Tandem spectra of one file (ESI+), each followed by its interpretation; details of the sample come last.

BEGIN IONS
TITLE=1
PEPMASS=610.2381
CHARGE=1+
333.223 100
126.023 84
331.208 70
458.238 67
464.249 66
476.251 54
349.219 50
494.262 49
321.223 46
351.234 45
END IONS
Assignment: Ion C26H44NO11S2+, likely [M+H]+ of C26H43NO11S2; structure open. Another ion of the same compound would help confirm this. Observed at 144 s.
Peak assignments: m/z 126.023 C2H8NO3S+

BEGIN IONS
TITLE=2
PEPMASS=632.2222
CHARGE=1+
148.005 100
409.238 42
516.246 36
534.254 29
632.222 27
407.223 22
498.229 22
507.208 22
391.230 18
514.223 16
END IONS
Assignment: Ion C26H43NNaO11S2+, likely [M+Na]+ of C26H43NO11S2; structure open. Likely class: Steroids and steroid derivatives. Observed at 146 s.
Peak assignments: m/z 534.254 C26H41NNaO7S+ (loss of H2O4S) | m/z 632.222 C26H43NNaO11S2+ precursor

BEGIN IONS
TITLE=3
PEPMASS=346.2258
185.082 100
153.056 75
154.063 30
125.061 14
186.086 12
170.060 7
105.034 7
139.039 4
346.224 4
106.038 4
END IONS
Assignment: Not annotated. Observed at 151 s.

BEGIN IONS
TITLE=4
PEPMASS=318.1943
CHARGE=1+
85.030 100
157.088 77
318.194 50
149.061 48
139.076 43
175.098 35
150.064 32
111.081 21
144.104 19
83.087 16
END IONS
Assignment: [M+H]+ of CAR 8:1;O2, C15H27NO6 (rule-based lipid annotation). Observed at 154 s.
Peak assignments: m/z 83.087 C6H11+ | m/z 85.030 C4H5O2+ | m/z 111.081 C7H11O+ | m/z 139.076 C8H11O2+ | m/z 144.104 C7H14NO2+ | m/z 149.061 C9H9O2+ | m/z 157.088 C8H13O3+ | m/z 175.098 C8H15O4+ | m/z 318.194 C15H28NO6+ precursor

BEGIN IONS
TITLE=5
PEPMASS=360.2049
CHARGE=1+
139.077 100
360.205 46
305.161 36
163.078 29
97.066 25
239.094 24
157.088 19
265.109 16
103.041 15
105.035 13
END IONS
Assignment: Ion formula C17H30NO7+; adduct and structure open. Observed at 158 s.
Peak assignments: m/z 97.066 C6H9O+ | m/z 103.041 C4H7O3+ | m/z 105.035 C7H5O+ | m/z 139.077 C8H11O2+ | m/z 157.088 C8H13O3+ | m/z 163.078 C10H11O2+ | m/z 265.109 C14H17O5+ (loss of C3H13NO2) | m/z 305.161 C14H25O7+ (loss of C3H5N) | m/z 360.205 C17H30NO7+ precursor

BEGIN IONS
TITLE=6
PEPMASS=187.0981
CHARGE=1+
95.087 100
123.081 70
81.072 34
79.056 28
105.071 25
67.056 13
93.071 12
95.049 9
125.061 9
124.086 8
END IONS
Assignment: Ion C9H15O4+, likely [M+H]+ of C9H14O4; structure open. Observed at 159 s.
Peak assignments: m/z 67.056 C5H7+ | m/z 79.056 C6H7+ | m/z 81.072 C6H9+ | m/z 93.071 C7H9+ (loss of C2H6O4) | m/z 95.049 C6H7O+ (loss of C3H8O3) | m/z 95.087 C7H11+ (loss of C2H4O4) | m/z 105.071 C8H9+ (loss of CH6O4) | m/z 123.081 C8H11O+ (loss of CH2O2 + H2O) | m/z 125.061 C7H9O2+ (loss of C2H6O2)

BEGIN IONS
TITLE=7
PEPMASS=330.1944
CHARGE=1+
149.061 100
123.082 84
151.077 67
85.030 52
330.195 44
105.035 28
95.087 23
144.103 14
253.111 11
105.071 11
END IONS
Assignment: [M+H]+ of CAR 9:2;O2, C16H27NO6 (rule-based lipid annotation). Observed at 163 s.
Peak assignments: m/z 85.030 C4H5O2+ | m/z 95.087 C7H11+ | m/z 105.035 C7H5O+ | m/z 105.071 C8H9+ | m/z 123.082 C8H11O+ | m/z 144.103 C7H14NO2+ | m/z 149.061 C9H9O2+ | m/z 151.077 C9H11O2+ | m/z 253.111 C13H17O5+ (loss of C3H11NO) | m/z 330.195 C16H28NO6+ precursor

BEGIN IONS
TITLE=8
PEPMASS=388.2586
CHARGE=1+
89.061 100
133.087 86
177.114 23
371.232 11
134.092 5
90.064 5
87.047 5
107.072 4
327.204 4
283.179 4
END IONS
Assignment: [M+NH4]+ of C16H34O9: Octaethylene glycol, OCCOCCOCCOCCOCCOCCOCCOCCO. Observed at 170 s.
Ranked candidates for C16H34O9 [M+NH4]+: Octaethylene glycol, OCCOCCOCCOCCOCCOCCOCCOCCO, p=0.93 | none of these, p=0.07
Peak assignments: m/z 89.061 C4H9O2+ (*CCOCCO) | m/z 107.072 C4H11O3+ (*OCCOCCO) | m/z 133.087 C6H13O3+ (*CCOCCOCCO) | m/z 177.114 C8H17O4+ (*CCOCCOCCOCCO) | m/z 371.232 C16H35O9+ (loss of NH3)

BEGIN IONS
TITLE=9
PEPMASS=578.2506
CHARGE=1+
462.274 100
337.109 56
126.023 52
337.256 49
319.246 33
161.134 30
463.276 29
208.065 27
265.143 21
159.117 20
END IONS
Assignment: Best ion formula, uncertain: C26H44NO9S2+. Observed at 175 s.
Peak assignments: m/z 126.023 C2H8NO3S+ | m/z 159.117 C12H15+ | m/z 161.134 C12H17+ | m/z 208.065 C7H14NO4S+ | m/z 265.143 C15H21O4+ | m/z 337.109 C17H21O5S+

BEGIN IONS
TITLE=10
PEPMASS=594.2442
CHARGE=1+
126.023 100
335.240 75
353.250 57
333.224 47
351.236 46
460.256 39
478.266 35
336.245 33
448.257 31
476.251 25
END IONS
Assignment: Ion formula C26H44NO10S2+; adduct and structure open. Observed at 189 s.
Peak assignments: m/z 126.023 C2H8NO3S+

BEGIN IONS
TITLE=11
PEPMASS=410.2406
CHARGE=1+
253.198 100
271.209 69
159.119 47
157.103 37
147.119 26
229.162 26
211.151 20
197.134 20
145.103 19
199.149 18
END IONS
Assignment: Ion formula C22H36NO4S+; adduct and structure open. Likely class: Steroids and steroid derivatives. Observed at 201 s.
Peak assignments: m/z 145.103 C11H13+ | m/z 147.119 C11H15+ | m/z 157.103 C12H13+ | m/z 159.119 C12H15+ | m/z 197.134 C15H17+ | m/z 199.149 C15H19+

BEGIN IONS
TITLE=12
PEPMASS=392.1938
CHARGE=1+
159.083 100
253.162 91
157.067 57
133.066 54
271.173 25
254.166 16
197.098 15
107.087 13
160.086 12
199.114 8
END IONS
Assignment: Ion formula C21H30NO4S+; adduct and structure open. Likely class: Steroids and steroid derivatives. Observed at 202 s.
Peak assignments: m/z 107.087 C8H11+ | m/z 133.066 C9H9O+ | m/z 157.067 C11H9O+ | m/z 159.083 C11H11O+ | m/z 197.098 C14H13O+

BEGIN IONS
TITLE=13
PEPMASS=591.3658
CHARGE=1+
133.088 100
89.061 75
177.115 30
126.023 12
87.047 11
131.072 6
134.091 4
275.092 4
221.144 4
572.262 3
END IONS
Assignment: [M+H]+ of C26H54O14: HO-PEG13-OH, OCCOCCOCCOCCOCCOCCOCCOCCOCCOCCOCCOCCOCCO. Observed at 205 s.
Ranked candidates for C26H54O14 [M+H]+: HO-PEG13-OH, OCCOCCOCCOCCOCCOCCOCCOCCOCCOCCOCCOCCOCCO, p=0.93 | none of these, p=0.07
Peak assignments: m/z 89.061 C4H9O2+ (*CCOCCO) | m/z 131.072 C6H11O3+ | m/z 133.088 C6H13O3+ (*CCOCCOCCO) | m/z 177.115 C8H17O4+ (*CCOCCOCCOCCO)

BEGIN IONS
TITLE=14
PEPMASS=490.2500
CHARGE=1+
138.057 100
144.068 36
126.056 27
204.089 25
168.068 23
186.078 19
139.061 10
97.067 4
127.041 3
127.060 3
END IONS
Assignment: Ion formula C26H36NO8+; adduct and structure open. Observed at 219 s.
Peak assignments: m/z 126.056 C6H8NO2+ | m/z 138.057 C7H8NO2+ | m/z 144.068 C6H10NO3+ | m/z 168.068 C8H10NO3+ | m/z 186.078 C8H12NO4+ | m/z 204.089 C8H14NO5+

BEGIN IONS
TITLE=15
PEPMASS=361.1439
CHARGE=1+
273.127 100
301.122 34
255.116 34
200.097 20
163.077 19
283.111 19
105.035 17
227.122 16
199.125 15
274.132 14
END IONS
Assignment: Ion C18H21N2O6+, likely [M+H]+ of C18H20N2O6; structure open. Observed at 219 s.
Ranked candidates for C18H20N2O6 [M+H]+: CC1=C(CCC(=O)O)C(=Cc2[nH]c(C=O)c(C)c2CCC(=O)O)NC1=O (in silico), p=0.09 | Cc1c(-c2[nH]c(C=O)c(CCC(=O)O)c2C)[nH]c(C=O)c1CCC(=O)O (in silico), p=0.03 | Cc1c(C=O)[nH]c(-c2[nH]c(C=O)c(C)c2CCC(=O)O)c1CCC(=O)O (in silico), p=0.03 | none of these, p=0.85
Peak assignments: m/z 105.035 C7H5O+ | m/z 163.077 C10H11O2+ | m/z 199.125 C13H15N2+ | m/z 227.122 C14H15N2O+ | m/z 255.116 C15H15N2O2+ | m/z 273.127 C15H17N2O3+ (loss of C3H4O3) | m/z 283.111 C16H15N2O3+ (loss of C2H6O3) | m/z 301.122 C16H17N2O4+ (loss of C2H4O2)

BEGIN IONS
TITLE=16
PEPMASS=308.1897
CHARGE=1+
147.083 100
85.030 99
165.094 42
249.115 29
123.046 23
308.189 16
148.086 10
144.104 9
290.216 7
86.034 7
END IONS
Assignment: Ion formula C17H26NO4+; adduct and structure open. Observed at 243 s.
Peak assignments: m/z 85.030 C4H5O2+ | m/z 123.046 C7H7O2+ | m/z 144.104 C7H14NO2+ | m/z 147.083 C10H11O+ | m/z 249.115 C14H17O4+ (loss of C3H9N) | m/z 308.189 C17H26NO4+ precursor

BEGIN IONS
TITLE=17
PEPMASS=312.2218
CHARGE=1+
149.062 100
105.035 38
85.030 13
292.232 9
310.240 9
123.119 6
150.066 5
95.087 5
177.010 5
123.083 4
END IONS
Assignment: Ion formula C17H30NO4+; adduct and structure open. Observed at 247 s.
Peak assignments: m/z 85.030 C4H5O2+ | m/z 95.087 C7H11+ | m/z 105.035 C7H5O+ | m/z 123.119 C9H15+ | m/z 149.062 C9H9O2+

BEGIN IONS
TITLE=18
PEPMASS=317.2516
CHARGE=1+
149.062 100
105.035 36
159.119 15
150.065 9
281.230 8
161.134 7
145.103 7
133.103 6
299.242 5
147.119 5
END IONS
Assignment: Ion formula C21H33O2+; adduct and structure open. Observed at 252 s.
Peak assignments: m/z 105.035 C7H5O+ | m/z 133.103 C10H13+ | m/z 145.103 C11H13+ | m/z 147.119 C11H15+ | m/z 149.062 C9H9O2+ | m/z 159.119 C12H15+ | m/z 161.134 C12H17+ | m/z 281.230 C21H29+ (loss of 2 H2O) | m/z 299.242 C21H31O+ (loss of H2O)

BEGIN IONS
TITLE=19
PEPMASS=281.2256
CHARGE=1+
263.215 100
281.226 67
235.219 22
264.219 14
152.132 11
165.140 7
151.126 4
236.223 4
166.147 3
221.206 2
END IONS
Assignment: Ion C16H29N2O2+, likely [M+H]+ of C16H28N2O2; structure open. Observed at 254 s.
Peak assignments: m/z 165.140 C10H17N2+ | m/z 235.219 C15H27N2+ (loss of CH2O2) | m/z 263.215 C16H27N2O+ (loss of H2O) | m/z 281.226 C16H29N2O2+ precursor

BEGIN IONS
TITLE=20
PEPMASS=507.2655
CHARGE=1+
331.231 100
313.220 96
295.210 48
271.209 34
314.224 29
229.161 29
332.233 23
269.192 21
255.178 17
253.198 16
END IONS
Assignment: Ion C27H39O9+, likely [M+H]+ of C27H38O9; structure open. Likely class: Steroids and steroid derivatives. Observed at 264 s.
Ranked candidates for C27H38O9 [M+H]+: 11-Hydroxyprogesterone 11-glucuronide, CC(=O)C1CCC2C3CCC4=CC(=O)CCC4(C)C3C(OC3OC(C(=O)O)C(O)C(O)C3O)CC12C, p=0.47 | CC(=O)C1(OC2OC(C(=O)O)C(O)C(O)C2O)CCC2C3CCC4=CC(=O)CCC4(C)C3CCC21C (in silico), p=0.03 | none of these, p=0.50
Peak assignments: m/z 229.161 C16H21O+ | m/z 253.198 C19H25+ | m/z 255.178 C18H23O+ | m/z 269.192 C19H25O+ | m/z 271.209 C19H27O+ | m/z 313.220 C21H29O2+ | m/z 331.231 C21H31O3+

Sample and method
Source: Homo sapiens
Instrument: maXis
Preparation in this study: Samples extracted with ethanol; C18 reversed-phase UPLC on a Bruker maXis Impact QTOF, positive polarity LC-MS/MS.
Sample: method: C18 RP-UPLC maXis Impact positive mode; material: feces; clinical group: healthy late preterm infant
Keywords: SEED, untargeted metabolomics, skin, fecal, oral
